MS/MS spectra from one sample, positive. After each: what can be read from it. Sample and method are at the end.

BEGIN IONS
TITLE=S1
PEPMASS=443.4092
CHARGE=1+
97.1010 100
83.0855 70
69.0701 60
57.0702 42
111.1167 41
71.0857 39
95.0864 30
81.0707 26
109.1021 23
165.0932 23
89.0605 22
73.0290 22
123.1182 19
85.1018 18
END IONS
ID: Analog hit: MG 24:1 | [M+H]+ | delta +2.0157 | +H2. Ion C27H55O4+, neutral C27H54O4. The link is tentative. RT 5.8 min.
Peaks:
  111.1167: C8H15+
  97.1010: C7H13+
  95.0864: C7H11+
  85.1018: C6H13+
  83.0855: C6H11+
  81.0707: C6H9+
  71.0857: C5H11+
  69.0701: C5H9+
  57.0702: C4H9+

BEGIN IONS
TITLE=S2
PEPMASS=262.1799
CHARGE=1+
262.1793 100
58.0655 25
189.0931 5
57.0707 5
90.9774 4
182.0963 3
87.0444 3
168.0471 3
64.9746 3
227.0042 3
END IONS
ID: Ion formula C16H24NO2+; adduct and structure open. RT 7.0 min.
Peaks:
  262.1793: precursor
  182.0963: C13H12N+ (C3H12O2 lost)
  87.0444: C4H7O2+
  58.0655: C3H8N+
  57.0707: C4H9+

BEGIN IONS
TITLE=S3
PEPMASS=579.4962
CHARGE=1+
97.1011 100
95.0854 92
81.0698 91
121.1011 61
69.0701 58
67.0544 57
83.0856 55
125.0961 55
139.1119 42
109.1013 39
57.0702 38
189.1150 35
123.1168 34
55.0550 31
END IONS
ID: Ion formula C36H67O5+; adduct and structure open. RT 6.0 min.
Peaks:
  139.1119: C9H15O+
  125.0961: C8H13O+
  123.1168: C9H15+
  121.1011: C9H13+
  109.1013: C8H13+
  97.1011: C7H13+
  95.0854: C7H11+
  83.0856: C6H11+
  81.0698: C6H9+
  69.0701: C5H9+
  67.0544: C5H7+
  57.0702: C4H9+
  55.0550: C4H7+

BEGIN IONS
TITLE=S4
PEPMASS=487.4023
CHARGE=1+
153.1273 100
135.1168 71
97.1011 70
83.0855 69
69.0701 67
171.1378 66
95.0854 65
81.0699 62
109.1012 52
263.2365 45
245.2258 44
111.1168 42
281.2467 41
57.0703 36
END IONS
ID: C28H55O6+; most likely C28H54O6 as [M+H]+. No structure assigned. Class: Fatty Acyls. RT 5.5 min.
Chance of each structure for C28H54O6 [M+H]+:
  0.14 CCCCCCCCC(O)C(CCCCCCCC(=O)O)OC(=O)CC(C)CCCC(C)(C)O
  0.08 CCCCCCCCC(OC(=O)CC(C)CCCC(C)(C)O)C(O)CCCCCCCC(=O)O
  0.78 something else
Peaks:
  281.2467: C18H33O2+
  263.2365: C18H31O+
  245.2258: C18H29+
  171.1378: C10H19O2+
  153.1273: C10H17O+
  135.1168: C10H15+
  111.1168: C8H15+
  109.1012: C8H13+
  97.1011: C7H13+
  95.0854: C7H11+
  83.0855: C6H11+
  81.0699: C6H9+
  69.0701: C5H9+
  57.0703: C4H9+

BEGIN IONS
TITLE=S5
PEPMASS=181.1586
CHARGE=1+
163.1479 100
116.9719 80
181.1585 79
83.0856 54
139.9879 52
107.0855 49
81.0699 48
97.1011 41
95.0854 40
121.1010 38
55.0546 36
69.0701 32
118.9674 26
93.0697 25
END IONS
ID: Ion formula C12H21O+; adduct and structure open. RT 5.9 min.
Peaks:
  181.1585: precursor
  163.1479: C12H19+ (H2O lost)
  121.1010: C9H13+ (C3H8O lost)
  107.0855: C8H11+ (C4H10O lost)
  97.1011: C7H13+ (C5H8O lost)
  95.0854: C7H11+ (C5H10O lost)
  93.0697: C7H9+ (C5H12O lost)
  83.0856: C6H11+ (C6H10O lost)
  81.0699: C6H9+
  69.0701: C5H9+
  55.0546: C4H7+

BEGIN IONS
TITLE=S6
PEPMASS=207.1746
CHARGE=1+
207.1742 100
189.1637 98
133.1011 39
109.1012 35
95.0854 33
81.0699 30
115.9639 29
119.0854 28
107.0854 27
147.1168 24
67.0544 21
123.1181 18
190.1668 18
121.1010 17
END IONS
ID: Ion formula C14H23O+; adduct and structure open. RT 5.7 min.
Peaks:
  207.1742: precursor
  189.1637: C14H21+ (H2O lost)
  147.1168: C11H15+ (C3H8O lost)
  133.1011: C10H13+ (C4H10O lost)
  121.1010: C9H13+ (C5H10O lost)
  119.0854: C9H11+ (C5H12O lost)
  109.1012: C8H13+ (C6H10O lost)
  107.0854: C8H11+
  95.0854: C7H11+
  81.0699: C6H9+
  67.0544: C5H7+

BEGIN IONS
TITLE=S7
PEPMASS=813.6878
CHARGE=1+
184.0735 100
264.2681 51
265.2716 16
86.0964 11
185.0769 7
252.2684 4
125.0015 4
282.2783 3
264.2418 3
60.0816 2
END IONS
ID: Lipid: SM 42:2;O2 (C47H93N2O6P, [M+H]+). RT 7.2 min.
Peaks:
  264.2681: C18H34N+
  252.2684: C17H34N+
  184.0735: C5H15NO4P+
  86.0964: C5H12N+

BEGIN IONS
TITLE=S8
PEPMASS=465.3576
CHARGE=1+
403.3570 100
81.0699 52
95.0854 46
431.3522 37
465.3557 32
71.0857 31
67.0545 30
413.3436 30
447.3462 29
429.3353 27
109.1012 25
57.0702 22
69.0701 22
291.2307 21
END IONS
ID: Ion formula probably C28H49O5+. RT 5.5 min.
Peaks:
  465.3557: precursor
  447.3462: C28H47O4+ (H2O lost)
  429.3353: C28H45O3+ (2 H2O lost)
  403.3570: C27H47O2+ (CH2O3 lost)
  291.2307: C19H31O2+
  109.1012: C8H13+
  95.0854: C7H11+
  81.0699: C6H9+
  71.0857: C5H11+
  69.0701: C5H9+
  67.0545: C5H7+
  57.0702: C4H9+

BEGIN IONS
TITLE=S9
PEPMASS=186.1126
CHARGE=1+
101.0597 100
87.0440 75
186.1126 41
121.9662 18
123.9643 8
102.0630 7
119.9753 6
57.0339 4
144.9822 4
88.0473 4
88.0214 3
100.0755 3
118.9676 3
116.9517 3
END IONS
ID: Ion formula C9H16NO3+; adduct and structure open. RT 7.6 min.
Peaks:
  186.1126: precursor
  101.0597: C5H9O2+ (C4H7NO lost)
  87.0440: C4H7O2+ (C5H9NO lost)
  57.0339: C3H5O+

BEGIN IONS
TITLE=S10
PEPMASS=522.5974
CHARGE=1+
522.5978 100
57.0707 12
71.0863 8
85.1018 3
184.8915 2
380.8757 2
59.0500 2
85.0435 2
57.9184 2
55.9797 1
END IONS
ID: Ion formula C36H76N+; adduct and structure open. Class: Organonitrogen compounds. RT 6.7 min.
Peaks:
  522.5978: precursor
  85.1018: C6H13+
  71.0863: C5H11+
  57.0707: C4H9+

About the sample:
Sample origin: Homo sapiens
MS platform: Q Exactive
Preparation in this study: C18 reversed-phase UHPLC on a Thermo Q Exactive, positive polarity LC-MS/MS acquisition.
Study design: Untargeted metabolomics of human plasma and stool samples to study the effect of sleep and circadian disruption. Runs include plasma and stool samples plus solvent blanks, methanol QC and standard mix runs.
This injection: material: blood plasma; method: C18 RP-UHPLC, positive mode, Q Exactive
Title: ONR HumanStudy
Repository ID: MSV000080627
